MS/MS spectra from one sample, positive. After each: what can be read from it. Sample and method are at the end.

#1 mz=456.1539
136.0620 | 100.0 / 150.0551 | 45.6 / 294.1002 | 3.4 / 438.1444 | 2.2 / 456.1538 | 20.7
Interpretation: C19H19FN9O4+ fits the precursor and fragments; [M+H]+ of C19H18FN9O4. Structure not assigned. It comes off at 1.9 min.
Fragment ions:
  136.0620 C5H6N5+
  150.0551 C8H8NO2+
  456.1538 C19H19FN9O4+ precursor

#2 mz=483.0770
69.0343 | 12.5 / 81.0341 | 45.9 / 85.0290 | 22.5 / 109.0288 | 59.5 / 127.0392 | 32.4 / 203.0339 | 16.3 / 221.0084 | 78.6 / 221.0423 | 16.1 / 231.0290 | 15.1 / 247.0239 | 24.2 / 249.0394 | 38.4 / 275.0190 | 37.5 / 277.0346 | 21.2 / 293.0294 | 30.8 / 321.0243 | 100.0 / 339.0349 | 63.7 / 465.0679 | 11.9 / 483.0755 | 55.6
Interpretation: Composition C20H19O14+; not identified further. (p = 0.99). It comes off at 1.9 min.
Fragment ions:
  69.0343 C4H5O+
  81.0341 C5H5O+
  85.0290 C4H5O2+
  109.0288 C6H5O2+
  203.0339 C11H7O4+
  231.0290 C12H7O5+
  247.0239 C12H7O6+
  249.0394 C12H9O6+
  275.0190 C13H7O7+
  277.0346 C13H9O7+
  293.0294 C13H9O8+ (loss of C7H10O6)
  321.0243 C14H9O9+ (loss of C6H10O5)
  339.0349 C14H11O10+ (loss of C6H8O4)
  465.0679 C20H17O13+ (loss of H2O)
  483.0755 C20H19O14+ precursor

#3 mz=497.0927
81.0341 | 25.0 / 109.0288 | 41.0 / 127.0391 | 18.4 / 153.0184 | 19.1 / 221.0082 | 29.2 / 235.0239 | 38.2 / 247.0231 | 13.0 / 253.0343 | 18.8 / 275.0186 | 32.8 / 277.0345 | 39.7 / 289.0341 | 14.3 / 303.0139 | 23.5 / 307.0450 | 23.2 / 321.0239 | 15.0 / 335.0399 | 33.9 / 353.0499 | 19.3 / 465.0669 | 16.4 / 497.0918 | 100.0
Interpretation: Composition C21H21O14+; not identified further. (p = 0.99). It comes off at 1.9 min.
Fragment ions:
  81.0341 C5H5O+
  109.0288 C6H5O2+
  153.0184 C7H5O4+
  235.0239 C11H7O6+
  247.0231 C12H7O6+
  253.0343 C11H9O7+
  275.0186 C13H7O7+
  277.0345 C13H9O7+
  289.0341 C14H9O7+
  307.0450 C14H11O8+ (loss of C7H10O6)
  321.0239 C14H9O9+ (loss of C7H12O5)
  335.0399 C15H11O9+ (loss of C6H10O5)
  353.0499 C15H13O10+ (loss of C6H8O4)
  465.0669 C20H17O13+ (loss of CH4O)
  497.0918 C21H21O14+ precursor

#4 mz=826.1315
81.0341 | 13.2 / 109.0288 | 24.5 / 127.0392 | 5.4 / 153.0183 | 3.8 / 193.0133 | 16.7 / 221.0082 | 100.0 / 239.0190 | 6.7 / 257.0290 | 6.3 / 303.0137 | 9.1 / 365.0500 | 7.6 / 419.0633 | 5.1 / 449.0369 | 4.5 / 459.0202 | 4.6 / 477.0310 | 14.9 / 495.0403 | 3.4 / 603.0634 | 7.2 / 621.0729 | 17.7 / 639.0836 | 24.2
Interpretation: Likely formula C33H28O24 ([M+NH4]+, ion C33H32NO24+). Likely class: Tannins. (p = 0.97). It comes off at 2.1 min.
Fragment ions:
  81.0341 C5H5O+
  109.0288 C6H5O2+
  193.0133 C9H5O5+
  239.0190 C10H7O7+
  257.0290 C10H9O8+
  365.0500 C16H13O10+
  449.0369 C19H13O13+
  459.0202 C20H11O13+
  477.0310 C20H13O14+
  603.0634 C26H19O17+
  621.0729 C26H21O18+
  639.0836 C26H23O19+ (loss of C7H9NO5)
Chance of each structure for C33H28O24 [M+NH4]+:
  O=C(OC1OC(CO)C2OC(=O)C34CC(=O)C(O)(OC35C(=O)OC3C(O)COC35O)C3(O)Oc5c(O)c(O)cc(c5C34)C(=O)OC1C2O)c1cc(O)c(O)c(O)c1: 0.12
  not listed: 0.88

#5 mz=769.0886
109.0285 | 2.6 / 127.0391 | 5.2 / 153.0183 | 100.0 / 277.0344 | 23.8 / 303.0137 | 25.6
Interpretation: Composition C34H25O21+; not identified further. Likely class: Tannins. (p = 0.98). It comes off at 2.0 min.
Fragment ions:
  153.0183 C7H5O4+
  277.0344 C13H9O7+

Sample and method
Organism: Carpinus betulus
MS platform: Orbitrap Fusion
Setting: botanical garden, adult live plants
Material: leaf
Study: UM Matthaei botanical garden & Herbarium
